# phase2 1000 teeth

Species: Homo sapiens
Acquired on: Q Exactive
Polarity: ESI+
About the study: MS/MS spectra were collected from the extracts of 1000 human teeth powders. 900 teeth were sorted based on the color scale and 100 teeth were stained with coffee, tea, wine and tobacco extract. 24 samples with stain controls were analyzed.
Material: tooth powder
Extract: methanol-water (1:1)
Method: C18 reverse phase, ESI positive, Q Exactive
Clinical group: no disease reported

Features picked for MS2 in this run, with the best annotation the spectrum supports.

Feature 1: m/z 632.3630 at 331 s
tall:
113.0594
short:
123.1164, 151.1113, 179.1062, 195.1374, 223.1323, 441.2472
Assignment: Ion C31H54NO12+, likely [M+NH4]+ of C31H50O12; structure open. Class: Carboxylic acids and derivatives.
Annotated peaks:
  113.0594 C6H9O2+
  123.1164 C9H15+
  151.1113 C10H15O+
  179.1062 C11H15O2+
  195.1374 C12H19O2+

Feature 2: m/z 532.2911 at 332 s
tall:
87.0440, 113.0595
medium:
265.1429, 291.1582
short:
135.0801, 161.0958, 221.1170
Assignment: Ion C29H42NO8+, likely [M+NH4]+ of C29H38O8; structure open. Class: Benzene and substituted derivatives.
Candidates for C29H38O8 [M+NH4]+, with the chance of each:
  C=C(C)C(=O)OCCOCCOc1ccc(C(C)(C)c2ccc(OCCOCCOC(C)=O)cc2)cc1 (in silico): 0.22
  something else: 0.78
Annotated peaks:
  87.0440 C4H7O2+
  113.0595 C6H9O2+
  135.0801 C9H11O+
  161.0958 C11H13O+
  221.1170 C13H17O3+
  265.1429 C15H21O4+
  291.1582 C17H23O4+

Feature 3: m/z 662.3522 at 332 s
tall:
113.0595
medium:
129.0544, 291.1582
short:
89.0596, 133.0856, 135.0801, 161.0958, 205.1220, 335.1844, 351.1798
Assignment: Ion C35H52NO11+, likely [M+NH4]+ of C35H48O11; structure open. Class: Benzene and substituted derivatives.
Annotated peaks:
  89.0596 C4H9O2+
  113.0595 C6H9O2+
  129.0544 C6H9O3+
  135.0801 C9H11O+
  161.0958 C11H13O+
  205.1220 C13H17O2+
  291.1582 C17H23O4+
  335.1844 C19H27O5+
  351.1798 C19H27O6+

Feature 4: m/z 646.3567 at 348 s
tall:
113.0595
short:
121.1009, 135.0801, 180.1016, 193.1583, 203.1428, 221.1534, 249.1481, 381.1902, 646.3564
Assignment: Ion formula C35H52NO10+; adduct and structure open.
Annotated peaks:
  113.0595 C6H9O2+
  121.1009 C9H13+
  135.0801 C9H11O+
  180.1016 C10H14NO2+
  193.1583 C13H21O+
  203.1428 C14H19O+
  221.1534 C14H21O2+
  249.1481 C15H21O3+
  381.1902 C20H29O7+
  646.3564 C35H52NO10+ precursor

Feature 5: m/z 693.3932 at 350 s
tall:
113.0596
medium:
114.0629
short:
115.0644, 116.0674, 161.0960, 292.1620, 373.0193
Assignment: Unknown.

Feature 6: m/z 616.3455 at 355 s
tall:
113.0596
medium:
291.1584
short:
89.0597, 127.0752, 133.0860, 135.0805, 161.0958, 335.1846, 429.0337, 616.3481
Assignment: Ion C34H50NO9+, likely [M+NH4]+ of C34H46O9; structure open. Class: Benzene and substituted derivatives.
Candidates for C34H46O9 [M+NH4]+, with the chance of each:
  C#CCOCCOCCOCCOc1ccc(C(C)(C)c2ccc(OCCOCCOCCOC(=O)C(=C)C)cc2)cc1 (in silico): 0.13
  something else: 0.87
Annotated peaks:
  113.0596 C6H9O2+
  291.1584 C17H23O4+
  335.1846 C19H27O5+
  616.3481 C34H50NO9+ precursor

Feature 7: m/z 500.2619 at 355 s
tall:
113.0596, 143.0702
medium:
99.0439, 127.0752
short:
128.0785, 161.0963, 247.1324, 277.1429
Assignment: Ion C28H38NO7+, likely [M+NH4]+ of C28H34O7; structure open. Class: Benzene and substituted derivatives.
Candidates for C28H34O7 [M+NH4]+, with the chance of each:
  C=C(C)C(=O)OCCOc1ccc(C(C)(C)c2ccc(OCC(O)COC(=O)C(=C)C)cc2)cc1: 0.14
  C=C(C)C(=O)OCCOc1ccc(C(C)(C)c2ccc(OCCOC(=O)C(=C)COC)cc2)cc1 (in silico): 0.06
  something else: 0.80
Annotated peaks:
  99.0439 C5H7O2+
  113.0596 C6H9O2+
  127.0752 C7H11O2+
  143.0702 C7H11O3+
  247.1324 C15H19O3+
  277.1429 C16H21O4+

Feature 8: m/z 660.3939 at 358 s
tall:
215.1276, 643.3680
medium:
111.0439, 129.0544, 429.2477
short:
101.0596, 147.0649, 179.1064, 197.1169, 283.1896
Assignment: Ion C33H58NO12+, likely [M+NH4]+ of C33H54O12; structure open.
Candidates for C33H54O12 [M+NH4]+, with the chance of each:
  CC1(C)COC(=O)CCCCC(=O)OCC(C)(C)COC(=O)CCCCC(=O)OCC(C)(C)COC(=O)CCCCC(=O)OC1: 0.50
  O=C1CCCCC(=O)OCCCCCOC(=O)CCCCC(=O)OCCCCCOC(=O)CCCCC(=O)OCCCCCO1 (in silico): 0.04
  something else: 0.46
Annotated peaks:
  101.0596 C5H9O2+
  111.0439 C6H7O2+
  129.0544 C6H9O3+
  147.0649 C6H11O4+
  179.1064 C11H15O2+
  197.1169 C11H17O3+
  215.1276 C11H19O4+
  283.1896 C16H27O4+
  429.2477 C22H37O8+
  643.3680 C33H55O12+ (loss of NH3)

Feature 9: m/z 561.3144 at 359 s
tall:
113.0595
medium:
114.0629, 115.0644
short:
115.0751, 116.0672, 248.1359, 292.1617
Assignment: Unassigned.

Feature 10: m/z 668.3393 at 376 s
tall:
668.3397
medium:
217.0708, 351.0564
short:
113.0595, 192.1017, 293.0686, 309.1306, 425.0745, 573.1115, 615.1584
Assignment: Ion formula C35H51NNaO10+; adduct and structure open. This ion alone may not settle the call.
Annotated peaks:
  113.0595 C6H9O2+
  192.1017 C11H14NO2+
  217.0708 C9H13O6+
  293.0686 C17H11NO4+•
  309.1306 C14H22NaO6+
  668.3397 C35H51NNaO10+ precursor

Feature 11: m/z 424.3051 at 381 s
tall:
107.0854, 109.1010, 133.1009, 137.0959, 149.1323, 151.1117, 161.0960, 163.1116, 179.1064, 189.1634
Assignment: Ion C24H42NO5+, likely [M+NH4]+ of C24H38O5; structure open.
Annotated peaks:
  107.0854 C8H11+
  109.1010 C8H13+
  133.1009 C10H13+
  137.0959 C9H13O+
  149.1323 C11H17+
  151.1117 C10H15O+
  161.0960 C11H13O+
  163.1116 C11H15O+
  179.1064 C11H15O2+
  189.1634 C14H21+

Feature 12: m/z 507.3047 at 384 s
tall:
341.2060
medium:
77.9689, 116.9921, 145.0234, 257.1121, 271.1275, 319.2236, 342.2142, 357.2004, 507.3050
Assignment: Not annotated.
